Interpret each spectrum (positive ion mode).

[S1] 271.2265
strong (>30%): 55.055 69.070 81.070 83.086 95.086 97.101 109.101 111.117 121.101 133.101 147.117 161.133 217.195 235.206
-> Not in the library, but it fragments like 16-hydroxypalmitic acid (O=C(O)CCCCCCCCCCCCCCCO) offset by -2.0157 = -H2. (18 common, 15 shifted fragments) So [M+H]+ of C16H30O3. Reads as two fewer hydrogens (one more ring or double bond). The link is tentative. Retention 241 s.
Annotated peaks: m/z 55.055 C4H7+; m/z 69.070 C5H9+; m/z 81.070 C6H9+ loss of C10H22O3; m/z 83.086 C6H11+ loss of C10H20O3; m/z 95.086 C7H11+ loss of C9H20O3; m/z 97.101 C7H13+ loss of C9H18O3; m/z 109.101 C8H13+ loss of C8H18O3; m/z 111.117 C8H15+ loss of C8H16O3; m/z 147.117 C11H15+ loss of C5H16O3; m/z 217.195 C16H25+ loss of 3 H2O; m/z 235.206 C16H27O+ loss of 2 H2O

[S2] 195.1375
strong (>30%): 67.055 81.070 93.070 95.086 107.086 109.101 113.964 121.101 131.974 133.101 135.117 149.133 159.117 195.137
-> Ion formula C12H19O2+; adduct and structure open. Retention 241 s.
Annotated peaks: m/z 67.055 C5H7+ loss of C7H12O2; m/z 81.070 C6H9+ loss of C6H10O2; m/z 93.070 C7H9+ loss of C5H10O2; m/z 95.086 C7H11+ loss of C5H8O2; m/z 107.086 C8H11+ loss of C4H8O2; m/z 109.101 C8H13+ loss of C4H6O2; m/z 149.133 C11H17+ loss of CH2O2; m/z 159.117 C12H15+ loss of 2 H2O; m/z 195.137 C12H19O2+ precursor

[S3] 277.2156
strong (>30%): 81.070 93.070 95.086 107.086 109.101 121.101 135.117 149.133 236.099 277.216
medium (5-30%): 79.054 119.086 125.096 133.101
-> Ion formula C18H29O2+; adduct and structure open. Class: Fatty Acyls. Retention 242 s.
Annotated peaks: m/z 79.054 C6H7+ loss of C12H22O2; m/z 81.070 C6H9+ loss of C12H20O2; m/z 93.070 C7H9+ loss of C11H20O2; m/z 95.086 C7H11+ loss of C11H18O2; m/z 107.086 C8H11+ loss of C10H18O2; m/z 109.101 C8H13+ loss of C10H16O2; m/z 119.086 C9H11+ loss of C9H18O2; m/z 149.133 C11H17+ loss of C7H12O2; m/z 277.216 C18H29O2+ precursor

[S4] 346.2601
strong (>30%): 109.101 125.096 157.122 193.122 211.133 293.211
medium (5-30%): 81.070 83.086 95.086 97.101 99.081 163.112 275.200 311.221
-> C18H36NO5+; most likely C18H32O5 as [M+NH4]+. No structure assigned. Retention 242 s.
Annotated peaks: m/z 81.070 C6H9+; m/z 83.086 C6H11+; m/z 95.086 C7H11+; m/z 97.101 C7H13+; m/z 99.081 C6H11O+; m/z 109.101 C8H13+; m/z 157.122 C9H17O2+ loss of C9H19NO3; m/z 163.112 C11H15O+ loss of C7H21NO4; m/z 275.200 C18H27O2+ loss of H9NO3; m/z 293.211 C18H29O3+ loss of 2 H2O + NH3; m/z 311.221 C18H31O4+ loss of H2O + NH3

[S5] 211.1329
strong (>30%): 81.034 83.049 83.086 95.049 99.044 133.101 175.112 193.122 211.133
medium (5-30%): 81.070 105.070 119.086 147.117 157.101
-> Ion formula C12H19O3+; adduct and structure open. Retention 243 s.
Annotated peaks: m/z 81.034 C5H5O+ loss of C7H14O2; m/z 81.070 C6H9+ loss of C6H10O3; m/z 83.049 C5H7O+ loss of C7H12O2; m/z 83.086 C6H11+ loss of C6H8O3; m/z 95.049 C6H7O+ loss of C6H12O2; m/z 99.044 C5H7O2+ loss of C7H12O; m/z 105.070 C8H9+ loss of C4H10O3; m/z 119.086 C9H11+ loss of C3H8O3; m/z 147.117 C11H15+ loss of CH2O2 + H2O; m/z 157.101 C12H13+ loss of 3 H2O; m/z 175.112 C12H15O+ loss of 2 H2O; m/z 193.122 C12H17O2+ loss of H2O; m/z 211.133 C12H19O3+ precursor

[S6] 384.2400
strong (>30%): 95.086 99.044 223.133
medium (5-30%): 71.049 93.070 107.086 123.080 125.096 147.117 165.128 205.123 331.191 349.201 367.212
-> C20H34NO6+; most likely C20H30O6 as [M+NH4]+. No structure assigned. Retention 243 s.
Annotated peaks: m/z 71.049 C4H7O+; m/z 93.070 C7H9+; m/z 95.086 C7H11+; m/z 99.044 C5H7O2+; m/z 107.086 C8H11+; m/z 147.117 C11H15+; m/z 165.128 C11H17O+; m/z 205.123 C13H17O2+ loss of C7H17NO4; m/z 223.133 C13H19O3+ loss of C7H15NO3; m/z 331.191 C20H27O4+ loss of 2 H2O + NH3; m/z 349.201 C20H29O5+ loss of H2O + NH3; m/z 367.212 C20H31O6+ loss of NH3

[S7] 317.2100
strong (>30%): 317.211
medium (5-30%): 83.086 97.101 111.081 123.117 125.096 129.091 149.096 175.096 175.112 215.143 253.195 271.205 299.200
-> Ion formula probably C20H29O3+. Retention 247 s.
Annotated peaks: m/z 83.086 C6H11+; m/z 97.101 C7H13+; m/z 111.081 C7H11O+; m/z 123.117 C9H15+ loss of C11H14O3; m/z 129.091 C7H13O2+ loss of C13H16O; m/z 175.112 C12H15O+ loss of C8H14O2; m/z 215.143 C15H19O+ loss of C5H10O2; m/z 253.195 C19H25+ loss of CH2O2 + H2O; m/z 271.205 C19H27O+ loss of CH2O2; m/z 299.200 C20H27O2+ loss of H2O; m/z 317.211 C20H29O3+ precursor

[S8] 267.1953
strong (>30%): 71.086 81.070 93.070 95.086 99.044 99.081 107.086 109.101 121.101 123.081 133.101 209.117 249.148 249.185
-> Ion formula C16H27O3+; adduct and structure open. Retention 247 s.
Annotated peaks: m/z 71.086 C5H11+ loss of C11H16O3; m/z 81.070 C6H9+ loss of C10H18O3; m/z 93.070 C7H9+ loss of C9H18O3; m/z 95.086 C7H11+ loss of C9H16O3; m/z 99.044 C5H7O2+ loss of C11H20O; m/z 99.081 C6H11O+ loss of C10H16O2; m/z 107.086 C8H11+ loss of C8H16O3; m/z 109.101 C8H13+ loss of C8H14O3; m/z 209.117 C12H17O3+ loss of C4H10; m/z 249.185 C16H25O2+ loss of H2O

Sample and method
Sample origin: Homo sapiens
MS platform: Q Exactive
Sample metadata: material: oral cavity; extract: ethanol-water (9:1); method: C18 positive ESI, Q Exactive; clinical group: healthy
Dataset: Amerindians UrbanizationGradient
